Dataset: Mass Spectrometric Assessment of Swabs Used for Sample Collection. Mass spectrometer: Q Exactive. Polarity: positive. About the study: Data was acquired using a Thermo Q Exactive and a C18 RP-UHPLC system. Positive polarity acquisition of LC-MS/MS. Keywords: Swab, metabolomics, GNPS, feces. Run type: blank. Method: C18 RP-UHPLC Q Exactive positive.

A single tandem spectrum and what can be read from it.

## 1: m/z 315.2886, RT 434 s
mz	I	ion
57.0704	99	C4H9+
71.0858	100	C5H11+
85.1013	59	C6H13+
99.1169	6	C7H15+
Which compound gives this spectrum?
Ion C19H39O3+, likely [M+H]+ of C19H38O3; structure open.
